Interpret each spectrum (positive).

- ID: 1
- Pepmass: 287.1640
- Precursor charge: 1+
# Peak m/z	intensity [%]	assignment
83.050	59	C5H7O+
95.086	6	C7H11+ (C11H12O3 lost)
107.049	5	C7H7O+ (C11H16O2 lost)
109.065	6	C7H9O+ (C11H14O2 lost)
109.101	6	C8H13+ (C10H10O3 lost)
119.086	6	C9H11+ (C9H12O3 lost)
121.065	5	C8H9O+ (C10H14O2 lost)
133.101	9
137.096	21	C9H13O+ (C9H10O2 lost)
145.101	6
149.060	100	C9H9O2+ (C9H14O lost)
149.096	8
157.101	6	C12H13+ (C6H10O3 lost)
161.096	7	C11H13O+ (C7H10O2 lost)
171.117	8	C13H15+ (C5H8O3 lost)
177.091	8	C11H13O2+ (C7H10O lost)
187.112	6	C13H15O+ (C5H8O2 lost)
189.091	9	C12H13O2+ (C6H10O lost)
189.127	7	C13H17O+ (C5H6O2 lost)
191.107	5	C12H15O2+ (C6H8O lost)
203.070	6	C12H11O3+ (C6H12 lost)
203.107	23	C13H15O2+ (C5H8O lost)
205.122	10	C13H17O2+ (C5H6O lost)
229.122	6	C15H17O2+ (C3H6O lost)
231.102	12	C14H15O3+ (C4H8 lost)
245.153	28	C16H21O2+ (C2H2O lost)
269.153	7	C18H21O2+ (H2O lost)
287.164	92	C18H23O3+ (precursor)
-> Composition C18H23O3+; not identified further. tR 9.3 min.

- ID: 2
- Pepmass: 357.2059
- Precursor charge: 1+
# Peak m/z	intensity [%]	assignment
75.045	17	C3H7O2+
83.050	32	C5H7O+
101.060	47	C5H9O2+
105.070	17	C8H9+
111.081	20	C7H11O+
119.086	17	C9H11+
121.101	17
135.080	21
137.096	28	C9H13O+
143.085	18	C11H11+
149.096	39
161.096	27	C11H13O+ (C11H16O3 lost)
165.091	18	C10H13O2+ (C12H16O2 lost)
173.096	17	C12H13O+ (C10H16O3 lost)
187.112	19	C13H15O+ (C9H14O3 lost)
195.117	17	C15H15+ (C7H14O4 lost)
199.112	19	C14H15O+ (C8H14O3 lost)
213.127	18	C15H17O+ (C7H12O3 lost)
223.112	24	C16H15O+ (C6H14O3 lost)
227.143	17	C16H19O+ (C6H10O3 lost)
241.122	19	C16H17O2+ (C6H12O2 lost)
265.158	33	C19H21O+ (C3H8O3 lost)
283.169	25	C19H23O2+ (C3H6O2 lost)
307.169	23	C21H23O2+ (CH6O2 lost)
311.200	18
325.179	50	C21H25O3+ (CH4O lost)
339.195	23	C22H27O3+ (H2O lost)
357.206	100	C22H29O4+ (precursor)
-> Composition C22H29O4+; not identified further. tR 9.1 min.

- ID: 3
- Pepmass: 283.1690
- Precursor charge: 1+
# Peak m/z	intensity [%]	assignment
83.050	17	C5H7O+
95.086	7	C7H11+ (C12H12O2 lost)
109.101	6	C8H13+ (C11H10O2 lost)
119.086	7	C9H11+ (C10H12O2 lost)
123.081	6
125.096	10	C8H13O+ (C11H10O lost)
131.086	6	C10H11+ (C9H12O2 lost)
143.086	7	C11H11+ (C8H12O2 lost)
145.101	6
149.096	8
157.101	14	C12H13+ (C7H10O2 lost)
160.088	6	C11H12O+•
171.117	27	C13H15+ (C6H8O2 lost)
181.101	9	C14H13+ (C5H10O2 lost)
183.117	6	C14H15+ (C5H8O2 lost)
187.112	7	C13H15O+ (C6H8O lost)
195.117	18	C15H15+ (C4H8O2 lost)
197.133	6	C15H17+ (C4H6O2 lost)
199.112	46	C14H15O+ (C5H8O lost)
213.127	19	C15H17O+ (C4H6O lost)
223.148	8	C17H19+ (C2H4O2 lost)
227.107	10	C15H15O2+ (C4H8 lost)
237.164	13	C18H21+ (CH2O2 lost)
241.159	9	C17H21O+ (C2H2O lost)
255.174	17	C18H23O+ (CO lost)
265.133	9
265.159	11	C19H21O+ (H2O lost)
283.169	100	C19H23O2+ (precursor)
-> Composition C19H23O2+; not identified further. tR 9.1 min.

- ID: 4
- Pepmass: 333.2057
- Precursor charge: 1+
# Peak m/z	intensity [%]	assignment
83.050	54	C5H7O+
85.065	49	C5H9O+
93.070	36	C7H9+
105.070	74	C8H9+
107.086	52	C8H11+
109.065	52	C7H9O+
111.081	58	C7H11O+
119.086	63	C9H11+
121.101	78
123.044	33	C7H7O2+
125.096	35	C8H13O+
131.086	50	C10H11+
133.101	45
135.080	45
137.096	40	C9H13O+ (C11H16O3 lost)
147.080	93	C10H11O+ (C10H18O3 lost)
149.096	100
153.091	77	C9H13O2+ (C11H16O2 lost)
157.101	85	C12H13+ (C8H16O4 lost)
167.107	41	C10H15O2+ (C10H14O2 lost)
171.117	48	C13H15+ (C7H14O4 lost)
173.132	35	C13H17+ (C7H12O4 lost)
175.112	52	C12H15O+ (C8H14O3 lost)
179.107	90	C11H15O2+ (C9H14O2 lost)
199.112	37	C14H15O+ (C6H14O3 lost)
241.159	46	C17H21O+ (C3H8O3 lost)
273.184	35	C18H25O2+ (C2H4O2 lost)
315.195	43	C20H27O3+ (H2O lost)
-> Composition C20H29O4+; not identified further. tR 9.1 min.

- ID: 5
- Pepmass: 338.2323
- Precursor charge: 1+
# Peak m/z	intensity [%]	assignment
83.050	11	C5H7O+
105.070	14	C8H9+
119.086	13	C9H11+
133.101	33
137.096	16	C9H13O+
145.101	16
147.117	47	C11H15+ (C8H17NO4 lost)
161.096	22	C11H13O+ (C8H19NO3 lost)
165.091	13	C10H13O2+ (C9H19NO2 lost)
167.106	25	C10H15O2+ (C9H17NO2 lost)
171.117	15	C13H15+ (C6H17NO4 lost)
173.132	12	C13H17+ (C6H15NO4 lost)
175.148	14	C13H19+ (C6H13NO4 lost)
199.148	9
201.127	20
203.143	24	C14H19O+ (C5H13NO3 lost)
219.138	31	C14H19O2+ (C5H13NO2 lost)
221.153	100	C14H21O2+ (C5H11NO2 lost)
227.143	13	C16H19O+ (C3H13NO3 lost)
229.122	34
229.157	12
245.153	21	C16H21O2+ (C3H11NO2 lost)
247.132	13
257.190	24	C18H25O+ (CH7NO3 lost)
267.174	10	C19H23O+ (H9NO3 lost)
285.184	59	C19H25O2+ (2 H2O + NH3 lost)
303.195	79	C19H27O3+ (H2O + NH3 lost)
321.205	10	C19H29O4+ (NH3 lost)
-> Composition C19H32NO4+; not identified further. tR 9.3 min.

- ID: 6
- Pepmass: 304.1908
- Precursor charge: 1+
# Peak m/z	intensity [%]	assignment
83.050	24	C5H7O+
91.055	1
107.049	2
109.101	1
122.081	2
135.080	1
137.096	9	C9H13O+ (C9H13NO2 lost)
149.060	42	C9H9O2+ (C9H17NO lost)
151.075	2
153.091	1
161.096	1
165.091	2
177.091	3
189.091	3
191.070	1
191.106	1
203.070	2
203.106	9	C13H15O2+ (C5H11NO lost)
205.122	5	C13H17O2+ (C5H9NO lost)
229.122	1
231.101	5	C14H15O3+ (C4H11N lost)
245.153	16	C16H21O2+ (C2H5NO lost)
269.153	1
286.187	1
287.164	100	C18H23O3+ (NH3 lost)
-> Composition C18H26NO3+; not identified further. tR 9.2 min.

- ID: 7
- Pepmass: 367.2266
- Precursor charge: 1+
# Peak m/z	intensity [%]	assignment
81.070	9	C6H9+
93.070	19	C7H9+
95.050	20	C6H7O+
95.086	12	C7H11+
105.070	16	C8H9+
107.086	48	C8H11+
109.065	10	C7H9O+
119.086	12	C9H11+
121.065	10	C8H9O+
121.101	13
123.081	19
133.101	53
135.117	53	C10H15+
143.085	35	C11H11+
145.101	34
151.075	9	C9H11O2+
159.080	10	C11H11O+
161.096	51	C11H13O+
171.117	11	C13H15+ (C11H16O3 lost)
179.107	100	C11H15O2+ (C13H16O lost)
187.112	40	C13H15O+ (C11H16O2 lost)
197.117	41	C11H17O3+ (C13H14 lost)
207.117	10	C16H15+ (C8H16O3 lost)
211.112	13	C15H15O+ (C9H16O2 lost)
225.127	9	C16H17O+ (C8H14O2 lost)
227.107	12	C15H15O2+ (C9H16O lost)
229.122	11	C15H17O2+ (C9H14O lost)
367.227	73	C24H31O3+ (precursor)
-> Composition C24H31O3+; not identified further. tR 9.3 min.

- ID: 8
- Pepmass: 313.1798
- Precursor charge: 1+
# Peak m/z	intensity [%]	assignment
81.070	55	C6H9+
93.070	15	C7H9+
95.050	24	C6H7O+
105.070	20	C8H9+
107.086	20	C8H11+
109.065	47	C7H9O+
109.101	15	C8H13+
111.081	15	C7H11O+
119.086	21	C9H11+ (C11H14O3 lost)
121.101	15
127.075	17	C7H11O2+ (C13H14O lost)
133.065	15	C9H9O+ (C11H16O2 lost)
133.101	15
135.080	18
147.080	19	C10H11O+ (C10H14O2 lost)
149.096	15
157.101	18	C12H13+ (C8H12O3 lost)
161.096	27	C11H13O+ (C9H12O2 lost)
171.117	15	C13H15+ (C7H10O3 lost)
175.075	18	C11H11O2+ (C9H14O lost)
183.117	15	C14H15+ (C6H10O3 lost)
211.112	17	C15H15O+ (C5H10O2 lost)
217.122	24	C14H17O2+ (C6H8O lost)
257.117	100	C16H17O3+ (C4H8 lost)
267.174	15	C19H23O+ (CH2O2 lost)
295.169	27	C20H23O2+ (H2O lost)
295.205	14
313.179	60	C20H25O3+ (precursor)
-> Composition C20H25O3+; not identified further. tR 9.1 min.

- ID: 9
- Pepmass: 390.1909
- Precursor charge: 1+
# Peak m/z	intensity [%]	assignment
83.050	4
95.050	3
139.075	7	C8H11O2+
151.075	3
151.112	2
159.081	3
175.075	3
189.091	2
194.109	2
209.132	4
211.075	6	C14H11O2+ (C7H17NO4 lost)
213.091	5	C14H13O2+ (C7H15NO4 lost)
225.092	3
225.127	6	C16H17O+ (C5H11NO5 lost)
241.122	3
243.101	14	C15H15O3+ (C6H13NO3 lost)
253.122	41	C17H17O2+ (C4H11NO4 lost)
266.162	2
267.138	5	C18H19O2+ (C3H9NO4 lost)
284.136	2
285.148	70	C18H21O3+ (C3H7NO3 lost)
295.133	5	C19H19O3+ (C2H9NO3 lost)
308.172	3
327.159	100	C20H23O4+ (CH5NO2 lost)
340.198	4
345.169	41	C20H25O5+ (CH3NO lost)
358.209	4
373.164	19	C21H25O6+ (NH3 lost)
-> Ion C21H28NO6+, likely [M+NH4]+ of C21H24O6; structure open. tR 9.4 min.

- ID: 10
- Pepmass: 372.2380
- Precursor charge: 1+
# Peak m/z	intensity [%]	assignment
85.065	1
95.050	1
97.065	20	C6H9O+
113.060	2
123.081	2
129.091	100	C7H13O2+
133.101	2
145.086	1
149.096	1
157.086	21	C8H13O3+
177.091	1
179.107	2
217.122	3
231.138	1
245.153	3
249.148	2
273.148	29	C17H21O3+ (C2H13NO3 lost)
291.159	6	C17H23O4+ (C2H11NO2 lost)
305.174	1
323.185	21	C18H27O5+ (CH7NO lost)
337.201	2
355.211	3
-> Composition C19H34NO6+; not identified further. tR 9.2 min.

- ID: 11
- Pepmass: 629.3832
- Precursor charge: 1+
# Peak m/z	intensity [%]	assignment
83.050	43	C5H7O+
93.070	40	C7H9+
95.050	51	C6H7O+
105.070	48	C8H9+
107.086	48	C8H11+
119.086	71	C9H11+
121.065	32	C8H9O+
121.101	54
131.086	38	C10H11+
133.101	66
135.080	45
137.096	45	C9H13O+
143.086	36	C11H11+
145.101	48
147.080	37	C10H11O+
149.096	100
151.112	43	C10H15O+
153.091	34	C9H13O2+
157.101	51	C12H13+
159.081	36	C11H11O+
159.117	33	C12H15+
161.096	39	C11H13O+
171.117	50	C13H15+
173.096	37	C12H13O+
183.117	35	C14H15+
187.112	34	C13H15O+
189.127	41	C13H17O+
201.127	31	C14H17O+
-> Ion C40H53O6+, likely [M+H]+ of C40H52O6; structure open. Likely class: Prenol lipids. tR 9.3 min.

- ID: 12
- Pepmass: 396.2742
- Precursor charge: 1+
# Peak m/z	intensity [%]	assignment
83.049	10	C5H7O+
85.065	12	C5H9O+
91.054	13	C7H7+
105.070	9	C8H9+
107.086	87	C8H11+
109.065	10	C7H9O+
111.080	19	C7H11O+
119.085	18	C9H11+
125.060	11	C7H9O2+
125.096	18	C8H13O+
127.075	10	C7H11O2+
131.085	100	C10H11+
135.080	13
139.111	9	C9H15O+
147.080	12	C10H11O+
149.096	67
150.104	28	C10H14O+•
153.091	30	C9H13O2+
157.101	13	C12H13+
161.096	11	C11H13O+
163.111	55	C11H15O+
167.106	74	C10H15O2+
171.116	18	C13H15+
181.122	14	C11H17O2+
199.111	18	C14H15O+ (C8H23NO4 lost)
205.122	11	C13H17O2+ (C9H21NO3 lost)
283.168	15
315.195	50
-> Ion C22H38NO5+, likely [M+NH4]+ of C22H34O5; structure open. tR 9.3 min.

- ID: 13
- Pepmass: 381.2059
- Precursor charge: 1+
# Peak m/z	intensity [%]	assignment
83.050	17	C5H7O+
95.050	12	C6H7O+
107.086	13	C8H11+
109.101	13	C8H13+
119.086	12	C9H11+
121.065	15	C8H9O+
121.101	12
125.060	22	C7H9O2+
133.101	14
135.080	14
143.085	16	C11H11+
145.101	13
149.096	15
157.101	14	C12H13+
159.080	16	C11H11O+
159.117	13	C12H15+
161.096	12	C11H13O+
167.071	15	C9H11O3+
173.096	17	C12H13O+
185.096	15	C13H13O+ (C11H16O3 lost)
185.132	13	C14H17+ (C10H12O4 lost)
187.112	13	C13H15O+ (C11H14O3 lost)
201.127	48	C14H17O+ (C10H12O3 lost)
209.133	14	C16H17+ (C8H12O4 lost)
227.143	45	C16H19O+ (C8H10O3 lost)
297.149	13	C19H21O3+ (C5H8O lost)
363.196	16	C24H27O3+ (H2O lost)
381.206	100	C24H29O4+ (precursor)
-> Composition C24H29O4+; not identified further. tR 9.4 min.

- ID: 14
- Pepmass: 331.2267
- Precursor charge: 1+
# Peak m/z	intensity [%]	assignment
81.070	52	C6H9+
91.055	44	C7H7+
93.070	37	C7H9+
101.060	81	C5H9O2+
105.070	39	C8H9+
117.070	52	C9H9+
119.086	52	C9H11+
129.055	57	C6H9O3+
129.070	46	C10H9+
131.085	74	C10H11+
133.101	36
143.085	42	C11H11+ (C10H20O3 lost)
145.101	57
157.101	42	C12H13+ (C9H18O3 lost)
159.117	38	C12H15+ (C9H16O3 lost)
169.101	41	C13H13+ (C8H18O3 lost)
171.117	44	C13H15+ (C8H16O3 lost)
183.117	41	C14H15+ (C7H16O3 lost)
185.132	35	C14H17+ (C7H14O3 lost)
187.148	100	C14H19+ (C7H12O3 lost)
197.132	38	C15H17+ (C6H14O3 lost)
239.179	33	C18H23+ (C3H8O3 lost)
253.195	33	C19H25+ (C2H6O3 lost)
263.179	47	C20H23+ (CH8O3 lost)
281.190	76	C20H25O+ (CH6O2 lost)
299.200	86
313.216	59	C21H29O2+ (H2O lost)
331.226	98	C21H31O3+ (precursor)
-> Composition C21H31O3+; not identified further. tR 9.3 min.

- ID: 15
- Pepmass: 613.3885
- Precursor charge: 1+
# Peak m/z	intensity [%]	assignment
93.070	26	C7H9+
95.050	23	C6H7O+
95.086	22	C7H11+
105.070	32	C8H9+
107.086	34	C8H11+
111.081	25	C7H11O+
119.086	48	C9H11+
121.065	22	C8H9O+
121.101	42
131.086	24	C10H11+
133.101	100
135.080	21
137.096	21	C9H13O+
143.086	24	C11H11+
145.101	43
149.096	48
151.112	23	C10H15O+
153.091	37	C9H13O2+
157.101	41	C12H13+
159.080	62	C11H11O+
159.117	29	C12H15+
169.101	21	C13H13+
171.117	35	C13H15+
173.132	45	C13H17+
183.117	22	C14H15+
205.122	28	C13H17O2+
209.133	21	C16H17+
613.396	28	C40H53O5+ (precursor)
-> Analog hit: Astaxanthin | CC(C=CC=C(C)C=CC1C(C)C(=O)C(=O)CC1(C)C)=CC=CC=C(C)C=CC=C(C)C=CC1C(C)C(=O)C(=O)CC1(C)C | [M+H]+ | delta +15.9949 | +O. So [M+H]+ of C40H52O5. The formula is firmer than the structure. tR 9.3 min.

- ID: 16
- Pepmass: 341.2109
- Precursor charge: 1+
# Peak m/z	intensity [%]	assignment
83.050	13	C5H7O+
95.050	11	C6H7O+
105.070	10	C8H9+
107.086	12	C8H11+
109.101	10	C8H13+
119.086	10	C9H11+
121.101	10
137.096	14	C9H13O+
145.101	15
149.096	12
155.085	10	C12H11+ (C10H18O3 lost)
157.101	11	C12H13+ (C10H16O3 lost)
173.096	14	C12H13O+ (C10H16O2 lost)
183.117	10	C14H15+ (C8H14O3 lost)
187.112	13	C13H15O+ (C9H14O2 lost)
189.127	13	C13H17O+ (C9H12O2 lost)
197.132	10	C15H17+ (C7H12O3 lost)
201.091	14	C13H13O2+ (C9H16O lost)
207.117	13	C16H15+ (C6H14O3 lost)
209.132	20	C16H17+ (C6H12O3 lost)
211.112	12	C15H15O+ (C7H14O2 lost)
223.148	26	C17H19+ (C5H10O3 lost)
225.127	20	C16H17O+ (C6H12O2 lost)
225.163	11
251.143	41	C18H19O+ (C4H10O2 lost)
309.185	17	C21H25O2+ (CH4O lost)
323.195	10
341.211	100	C22H29O3+ (precursor)
-> Composition C22H29O3+; not identified further. tR 9.3 min.

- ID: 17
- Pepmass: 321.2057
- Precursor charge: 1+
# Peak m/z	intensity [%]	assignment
83.050	8	C5H7O+
105.070	9	C8H9+
107.086	8	C8H11+
119.086	10	C9H11+
133.101	22
137.096	8	C9H13O+ (C10H16O3 lost)
145.101	11
147.117	33	C11H15+ (C8H14O4 lost)
149.096	7
157.101	6	C12H13+ (C7H16O4 lost)
161.096	10	C11H13O+ (C8H16O3 lost)
165.091	6	C10H13O2+ (C9H16O2 lost)
167.106	100	C10H15O2+ (C9H14O2 lost)
171.117	11	C13H15+ (C6H14O4 lost)
173.132	7	C13H17+ (C6H12O4 lost)
175.148	9	C13H19+ (C6H10O4 lost)
199.148	6	C15H19+ (C4H10O4 lost)
201.127	9	C14H17O+ (C5H12O3 lost)
203.143	16	C14H19O+ (C5H10O3 lost)
219.138	9	C14H19O2+ (C5H10O2 lost)
221.153	42	C14H21O2+ (C5H8O2 lost)
227.143	6	C16H19O+ (C3H10O3 lost)
229.122	9
229.158	6
245.153	10	C16H21O2+ (C3H8O2 lost)
257.190	9	C18H25O+ (CH2O2 + H2O lost)
285.184	16	C19H25O2+ (2 H2O lost)
303.195	12	C19H27O3+ (H2O lost)
-> Ion C19H29O4+, likely [M+H]+ of C19H28O4; structure open. tR 9.3 min.

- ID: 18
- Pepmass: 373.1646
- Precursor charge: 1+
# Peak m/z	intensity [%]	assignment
75.045	14	C3H7O2+
83.050	38	C5H7O+
95.050	13	C6H7O+
97.029	14	C5H5O2+
109.101	13	C8H13+
157.101	22	C12H13+
159.080	15	C11H11O+
173.096	13	C12H13O+
175.112	20	C12H15O+ (C9H10O5 lost)
187.075	15	C12H11O2+ (C9H14O4 lost)
187.112	16	C13H15O+ (C8H10O5 lost)
189.054	41	C11H9O3+ (C10H16O3 lost)
191.070	20	C11H11O3+ (C10H14O3 lost)
201.091	16	C13H13O2+ (C8H12O4 lost)
211.112	20	C15H15O+ (C6H10O5 lost)
215.070	95	C13H11O3+ (C8H14O3 lost)
225.127	16	C16H17O+ (C5H8O5 lost)
229.086	29	C14H13O3+ (C7H12O3 lost)
239.070	18	C15H11O3+ (C6H14O3 lost)
247.096	16	C14H15O4+ (C7H10O2 lost)
257.080	37	C15H13O4+ (C6H12O2 lost)
285.076	26	C16H13O5+ (C5H12O lost)
289.107	100	C16H17O5+ (C5H8O lost)
299.128	38	C18H19O4+ (C3H6O2 lost)
313.143	23	C19H21O4+ (C2H4O2 lost)
341.138	27	C20H21O5+ (CH4O lost)
341.210	15
373.163	27	C21H25O6+ (precursor)
-> Ion formula probably C21H25O6+. tR 9.3 min.

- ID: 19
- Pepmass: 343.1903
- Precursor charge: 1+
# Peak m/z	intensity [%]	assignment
83.050	11	C5H7O+
95.050	10	C6H7O+
109.065	10	C7H9O+
109.101	11	C8H13+
119.086	11	C9H11+
123.081	9
133.101	9
135.080	12
137.096	17	C9H13O+
143.086	9	C11H11+
149.096	15
159.080	13	C11H11O+ (C10H16O3 lost)
161.096	18	C11H13O+ (C10H14O3 lost)
173.096	18	C12H13O+ (C9H14O3 lost)
187.112	11	C13H15O+ (C8H12O3 lost)
189.091	11	C12H13O2+ (C9H14O2 lost)
199.112	9	C14H15O+ (C7H12O3 lost)
213.127	11	C15H17O+ (C6H10O3 lost)
241.122	11	C16H17O2+ (C5H10O2 lost)
243.138	9	C16H19O2+ (C5H8O2 lost)
251.143	14	C18H19O+ (C3H8O3 lost)
269.190	10	C19H25O+ (C2H2O3 lost)
279.174	16	C20H23O+ (CH2O2 + H2O lost)
283.169	11	C19H23O2+ (C2H4O2 lost)
297.184	14	C20H25O2+ (CH2O2 lost)
307.169	14	C21H23O2+ (2 H2O lost)
325.180	50	C21H25O3+ (H2O lost)
343.190	100	C21H27O4+ (precursor)
-> Composition C21H27O4+; not identified further. tR 9.4 min.

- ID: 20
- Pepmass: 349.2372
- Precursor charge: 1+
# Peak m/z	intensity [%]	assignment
81.070	60	C6H9+
83.050	69	C5H7O+
91.055	60	C7H7+
93.070	63	C7H9+
95.050	49	C6H7O+
95.086	70	C7H11+
105.070	49	C8H9+
107.086	66	C8H11+
109.101	74	C8H13+
117.070	50	C9H9+
119.086	66	C9H11+
121.101	49
123.081	54
129.070	44	C10H9+
131.085	67	C10H11+
133.101	55
135.080	72
143.086	50	C11H11+
145.101	55
157.101	50	C12H13+ (C9H20O4 lost)
163.075	47	C10H11O2+ (C11H22O2 lost)
167.070	100	C9H11O3+ (C12H22O lost)
171.117	48	C13H15+ (C8H18O4 lost)
183.117	44	C14H15+ (C7H18O4 lost)
217.122	66	C14H17O2+ (C7H16O2 lost)
281.190	57	C20H25O+ (CH8O3 lost)
299.200	61
313.216	45	C21H29O2+ (2 H2O lost)
-> Ion C21H33O4+, likely [M+H]+ of C21H32O4; structure open. tR 9.4 min.

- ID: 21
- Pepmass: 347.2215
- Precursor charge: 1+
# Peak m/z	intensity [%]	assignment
83.050	13	C5H7O+
85.065	11	C5H9O+
91.055	18	C7H7+
93.070	12	C7H9+
105.070	13	C8H9+
107.086	100	C8H11+
109.065	12	C7H9O+
111.081	18	C7H11O+
115.075	10	C6H11O2+
119.086	39	C9H11+
125.096	34	C8H13O+
131.085	58	C10H11+
135.080	17
139.112	18	C9H15O+
147.080	38	C10H11O+
149.060	11	C9H9O2+ (C12H22O2 lost)
149.096	38
150.104	15	C10H14O+•
153.091	18	C9H13O2+ (C12H18O2 lost)
157.101	18	C12H13+ (C9H18O4 lost)
161.096	12	C11H13O+ (C10H18O3 lost)
163.111	40	C11H15O+ (C10H16O3 lost)
167.106	82	C10H15O2+ (C11H16O2 lost)
171.117	19	C13H15+ (C8H16O4 lost)
179.106	13	C11H15O2+ (C10H16O2 lost)
181.122	15	C11H17O2+ (C10H14O2 lost)
199.111	17	C14H15O+ (C7H16O3 lost)
315.195	11
-> Ion C21H31O4+, likely [M+H]+ of C21H30O4; structure open. tR 9.3 min.

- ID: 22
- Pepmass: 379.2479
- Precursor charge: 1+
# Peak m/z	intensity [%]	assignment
75.045	13	C3H7O2+
81.070	15	C6H9+
83.050	36	C5H7O+
83.086	17	C6H11+
85.065	17	C5H9O+
93.070	19	C7H9+
95.050	16	C6H7O+
95.086	29	C7H11+
99.081	40	C6H11O+
107.086	17	C8H11+
109.065	22	C7H9O+
109.101	18	C8H13+
111.081	72	C7H11O+
119.086	18	C9H11+
121.101	18
123.081	26
125.096	49	C8H13O+
135.081	15
137.096	100	C9H13O+
149.096	14
153.091	28	C9H13O2+
193.122	13	C12H17O2+ (C10H18O3 lost)
195.102	44	C11H15O3+ (C11H20O2 lost)
261.148	20	C16H21O3+ (C6H14O2 lost)
273.185	18	C18H25O2+ (C4H10O3 lost)
291.196	16	C18H27O3+ (C4H8O2 lost)
343.227	17	C22H31O3+ (2 H2O lost)
361.238	22	C22H33O4+ (H2O lost)
-> Composition C22H35O5+; not identified further. tR 9.2 min.

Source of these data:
Source given for the study: Bacillariophyta
Acquired on: Q Exactive
Preparation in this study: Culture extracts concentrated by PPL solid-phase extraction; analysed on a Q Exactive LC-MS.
Extract: PPL solid-phase extraction
Project: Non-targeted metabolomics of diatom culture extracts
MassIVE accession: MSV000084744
